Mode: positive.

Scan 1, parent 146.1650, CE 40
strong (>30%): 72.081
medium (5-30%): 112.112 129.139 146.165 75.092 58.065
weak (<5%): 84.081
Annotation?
spermidine, C7H19N3, [M+H]+, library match (level 2). SMILES NCCCCNCCCN. Belongs to Organic nitrogen compounds / Organonitrogen compounds. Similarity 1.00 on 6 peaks. RT 408 s.
Peak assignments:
  146.165 = precursor
  129.139 = C7H17N2+ (loss of NH3)
  75.092 = C3H11N2+ (loss of C4H9N)
  72.081 = C4H10N+ (piece *CCCCN)
  58.065 = C3H8N+ (loss of C4H12N2)

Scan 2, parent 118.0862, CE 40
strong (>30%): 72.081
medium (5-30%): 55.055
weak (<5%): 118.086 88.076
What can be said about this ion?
Ion formula C5H12NO2+; adduct and structure open. Class: Carboxylic acids and derivatives. Confidence 1.00. RT 392 s.
Peak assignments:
  118.086 = precursor
  72.081 = C4H10N+ (loss of CH2O2)
  55.055 = C4H7+ (loss of CH5NO2)

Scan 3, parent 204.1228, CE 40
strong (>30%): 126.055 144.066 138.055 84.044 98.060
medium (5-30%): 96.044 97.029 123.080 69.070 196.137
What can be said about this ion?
Ion formula C9H18NO4+; adduct and structure open. Confidence 0.99. RT 432 s.
Peak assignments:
  144.066 = C6H10NO3+ (loss of C3H8O)
  138.055 = C7H8NO2+ (loss of C2H10O2)
  126.055 = C6H8NO2+ (loss of C3H10O2)
  123.080 = C8H11O+ (loss of CH7NO3)
  98.060 = C5H8NO+
  97.029 = C5H5O2+
  96.044 = C5H6NO+
  84.044 = C4H6NO+
  69.070 = C5H9+
Chance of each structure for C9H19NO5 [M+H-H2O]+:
  7% 6-(hydroxymethyl)-3-(propan-2-ylamino)oxane-2,4,5-triol, CC(C)NC1C(O)OC(CO)C(O)C1O
  4% 3-amino-6-(hydroxymethyl)-4-propan-2-yloxyoxane-2,5-diol, CC(C)OC1C(N)C(O)OC(CO)C1O
  89% other

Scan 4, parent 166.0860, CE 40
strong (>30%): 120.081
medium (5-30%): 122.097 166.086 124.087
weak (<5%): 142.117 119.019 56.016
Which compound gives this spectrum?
C9H12NO2+; most likely C9H11NO2 as [M+H]+. No structure assigned. Confidence 0.96. RT 429 s.
Peak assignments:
  166.086 = precursor
  122.097 = C8H12N+ (loss of CO2)
  120.081 = C8H10N+ (loss of CH2O2)
Chance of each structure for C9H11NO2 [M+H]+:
  30% Phenylalanine, NC(Cc1ccccc1)C(=O)O
  70% other

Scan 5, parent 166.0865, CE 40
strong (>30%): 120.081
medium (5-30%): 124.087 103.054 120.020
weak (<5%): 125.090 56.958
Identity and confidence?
Phenylalanine, NC(Cc1ccccc1)C(=O)O; C9H11NO2, [M+H]+. No standard was run. Class: Carboxylic acids and derivatives. Confidence 0.92. RT 394 s.
Peak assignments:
  120.081 = C8H10N+ phenylalanine immonium
  103.054 = C8H7+ (loss of CH5NO2)
Chance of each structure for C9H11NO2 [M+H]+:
  92% Phenylalanine, NC(Cc1ccccc1)C(=O)O
  8% other

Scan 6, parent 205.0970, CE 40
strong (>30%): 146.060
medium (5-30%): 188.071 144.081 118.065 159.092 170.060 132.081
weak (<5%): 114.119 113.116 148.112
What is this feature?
C11H12N2O2, seen as [M+H]+. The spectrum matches Tryptophan, NC(Cc1c[nH]c2ccccc12)C(=O)O (MSI level 2). Class: Organoheterocyclic compounds / Indoles and derivatives. RT 457 s.
Peak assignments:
  188.071 = C11H10NO2+ (loss of NH3)
  170.060 = C11H8NO+ (loss of H2O + NH3)
  159.092 = C10H11N2+ tryptophan immonium
  146.060 = C9H8NO+ (loss of C2H5NO)
  144.081 = C10H10N+ (loss of CH3NO2)
  132.081 = C9H10N+ (piece *Cc1c[nH]c2ccccc12)
  118.065 = C8H8N+ (piece *c1c[nH]c2ccccc12)

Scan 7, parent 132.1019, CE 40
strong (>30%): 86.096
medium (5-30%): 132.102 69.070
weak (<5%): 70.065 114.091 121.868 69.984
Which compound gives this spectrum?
Ion formula C6H14NO2+; adduct and structure open. Class: Carboxylic acids and derivatives. Confidence 1.00. RT 423 s.
Peak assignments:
  132.102 = precursor
  86.096 = C5H12N+ (loss of CH2O2)
  69.070 = C5H9+ (loss of CH5NO2)

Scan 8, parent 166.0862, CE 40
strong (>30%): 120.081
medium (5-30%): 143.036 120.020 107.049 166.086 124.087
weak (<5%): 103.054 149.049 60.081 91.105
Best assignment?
Phenylalanine, NC(Cc1ccccc1)C(=O)O; C9H11NO2, [M+H]+. No standard was run. Class: Carboxylic acids and derivatives. Confidence 0.91. RT 406 s.
Peak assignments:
  166.086 = precursor
  120.081 = C8H10N+ phenylalanine immonium
  107.049 = C7H7O+ (loss of C2H5NO)
  103.054 = C8H7+ (loss of CH5NO2)
Chance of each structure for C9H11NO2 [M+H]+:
  91% Phenylalanine, NC(Cc1ccccc1)C(=O)O
  9% other

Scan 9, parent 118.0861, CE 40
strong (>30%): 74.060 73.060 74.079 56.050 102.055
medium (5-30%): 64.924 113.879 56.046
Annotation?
Ion formula C5H12NO2+; adduct and structure open. Confidence 1.00. RT 431 s.
Peak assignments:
  102.055 = C4H8NO2+ (loss of CH4)
  74.060 = C3H8NO+ (loss of C2H4O)
  56.050 = C3H6N+ (loss of C2H6O2)

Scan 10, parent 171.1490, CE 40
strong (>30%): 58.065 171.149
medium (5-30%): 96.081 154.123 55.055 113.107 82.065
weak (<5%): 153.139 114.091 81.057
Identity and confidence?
C9H19N2O+; most likely C9H18N2O as [M+H]+. No structure assigned. Confidence 0.98. RT 402 s.
Peak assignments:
  171.149 = precursor
  154.123 = C9H16NO+ (loss of NH3)
  153.139 = C9H17N2+ (loss of H2O)
  114.091 = C6H12NO+ (loss of C3H7N)
  113.107 = C6H13N2+ (loss of C3H6O)
  96.081 = C6H10N+ (loss of C3H9NO)
  82.065 = C5H8N+ (loss of C4H11NO)
  58.065 = C3H8N+
  55.055 = C4H7+
Chance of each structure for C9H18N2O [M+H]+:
  38% CC1(C)CC(=NO)CC(C)(C)N1
  62% other

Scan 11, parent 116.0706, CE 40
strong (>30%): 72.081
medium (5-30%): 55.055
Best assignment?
Ion formula C5H10NO2+; adduct and structure open. Confidence 1.00. RT 403 s.
Peak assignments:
  72.081 = C4H10N+ (loss of CO2)
  55.055 = C4H7+ (loss of CH3NO2)

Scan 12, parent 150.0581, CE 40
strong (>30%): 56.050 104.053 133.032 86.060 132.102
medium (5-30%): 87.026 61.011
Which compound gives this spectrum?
Tentative: Methionine (C5H11NO2S, [M+H]+), CSCCC(N)C(=O)O, or a close isomer. Compound class: Organic acids and derivatives / Carboxylic acids and derivatives. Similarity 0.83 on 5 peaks. RT 405 s.
Peak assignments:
  133.032 = C5H9O2S+ (loss of NH3)
  104.053 = C4H10NS+ (loss of CH2O2)
  87.026 = C4H7S+ (loss of CH5NO2)
  61.011 = C2H5S+ (loss of C3H7NO2)
  56.050 = C3H6N+ (loss of C2H6O2S)

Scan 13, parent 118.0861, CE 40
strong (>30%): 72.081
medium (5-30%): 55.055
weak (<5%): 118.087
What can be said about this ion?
Ion formula C5H12NO2+; adduct and structure open. Class: Carboxylic acids and derivatives. Confidence 1.00. RT 428 s.
Peak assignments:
  118.087 = precursor
  72.081 = C4H10N+ (loss of CH2O2)
  55.055 = C4H7+ (loss of CH5NO2)

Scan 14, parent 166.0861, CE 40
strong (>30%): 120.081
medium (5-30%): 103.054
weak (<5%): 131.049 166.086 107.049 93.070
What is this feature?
Level 2: Phenylalanine | C9H11NO2 | [M+H]+ | NC(Cc1ccccc1)C(=O)O. Class: Carboxylic acids and derivatives. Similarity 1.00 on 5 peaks. RT 452 s.
Peak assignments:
  166.086 = precursor
  131.049 = C9H7O+ (loss of H2O + NH3)
  120.081 = C8H10N+ (loss of CH2O2)
  107.049 = C7H7O+ (loss of C2H5NO)
  103.054 = C8H7+ (loss of CH5NO2)
  93.070 = C7H9+ (loss of C2H3NO2)

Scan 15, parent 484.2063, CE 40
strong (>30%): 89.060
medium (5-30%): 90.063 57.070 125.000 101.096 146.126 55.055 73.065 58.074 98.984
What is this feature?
C16H40NO11P2+; most likely C16H36O11P2 as [M+NH4]+. No structure assigned. Class: Organic phosphoric acids and derivatives. Confidence 0.91. RT 386 s.
Peak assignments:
  125.000 = C2H6O4P+
  101.096 = C6H13O+
  98.984 = H4O4P+
  89.060 = C4H9O2+
  73.065 = C4H9O+
  57.070 = C4H9+
  55.055 = C4H7+
Chance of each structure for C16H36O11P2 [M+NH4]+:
  21% CCCCOCCOCCOP(=O)(O)OP(=O)(O)OCCOCCOCCCC (in silico)
  79% other

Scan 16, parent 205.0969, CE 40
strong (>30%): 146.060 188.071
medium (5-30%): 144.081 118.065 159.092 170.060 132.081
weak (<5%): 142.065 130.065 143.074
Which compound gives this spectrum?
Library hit: Tryptophan; C11H12N2O2; [M+H]+; NC(Cc1c[nH]c2ccccc12)C(=O)O. Class: Organoheterocyclic compounds / Indoles and derivatives. RT 434 s.
Peak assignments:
  188.071 = C11H10NO2+ (loss of NH3)
  170.060 = C11H8NO+ (loss of H2O + NH3)
  159.092 = C10H11N2+ tryptophan immonium
  146.060 = C9H8NO+ (loss of C2H5NO)
  144.081 = C10H10N+ (loss of CH3NO2)
  142.065 = C10H8N+ (loss of CH5NO2)
  132.081 = C9H10N+ (piece *Cc1c[nH]c2ccccc12)
  130.065 = C9H8N+ indolylmethyl (quinolinium)
  118.065 = C8H8N+ (piece *c1c[nH]c2ccccc12)

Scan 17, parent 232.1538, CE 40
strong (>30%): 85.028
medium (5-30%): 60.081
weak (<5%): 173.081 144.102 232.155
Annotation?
Ion formula C11H22NO4+; adduct and structure open. Class: Fatty Acyls. Confidence 1.00. RT 447 s.
Peak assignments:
  232.155 = precursor
  85.028 = C4H5O2+
  60.081 = C3H10N+

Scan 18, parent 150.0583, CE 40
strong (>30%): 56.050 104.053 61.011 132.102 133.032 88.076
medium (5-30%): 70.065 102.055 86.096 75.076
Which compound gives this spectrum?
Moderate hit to Methionine, CSCCC(N)C(=O)O; C5H11NO2S as [M+H]+. The formula is firmer than the structure. Belongs to Carboxylic acids and derivatives. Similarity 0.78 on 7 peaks. RT 452 s.
Peak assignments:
  133.032 = C5H9O2S+ (loss of NH3)
  104.053 = C4H10NS+ (loss of CH2O2)
  102.055 = C4H8NO2+ (loss of CH4S)
  61.011 = C2H5S+ (loss of C3H7NO2)
  56.050 = C3H6N+ (loss of C2H6O2S)

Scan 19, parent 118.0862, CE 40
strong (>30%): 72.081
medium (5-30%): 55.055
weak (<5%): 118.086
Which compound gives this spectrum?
Ion formula C5H12NO2+; adduct and structure open. Class: Carboxylic acids and derivatives. Confidence 1.00. RT 415 s.
Peak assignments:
  118.086 = precursor
  72.081 = C4H10N+ (loss of CH2O2)
  55.055 = C4H7+ (loss of CH5NO2)

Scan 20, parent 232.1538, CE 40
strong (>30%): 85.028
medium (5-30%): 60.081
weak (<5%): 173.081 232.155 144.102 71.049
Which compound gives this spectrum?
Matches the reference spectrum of CAR 4:0: C11H22NO4, ion [M]+. The spectrum gives chain length, not branching or attachment site. Compound class: acylcarnitine. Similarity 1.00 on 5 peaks. RT 423 s.
Peak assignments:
  232.155 = precursor
  173.081 = C8H13O4+ (loss of C3H9N)
  144.102 = C7H14NO2+ (loss of C4H8O2)
  85.028 = C4H5O2+
  71.049 = C4H7O+
  60.081 = C3H10N+

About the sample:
Organism: Mus musculus
Acquired on: Thermo Q Exactive Orbitrap
Genotype: myeloid Arg1 knockout (LysM-Cre; Arg1fl/fl)
Material: tumor interstitial fluid (pancreatic ductal adenocarcinoma)
Sample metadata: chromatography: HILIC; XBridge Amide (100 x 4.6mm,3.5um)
Project: HPLC-MS-MS analysis amino acid levels in PDAC IF samples upon arginase inhibition
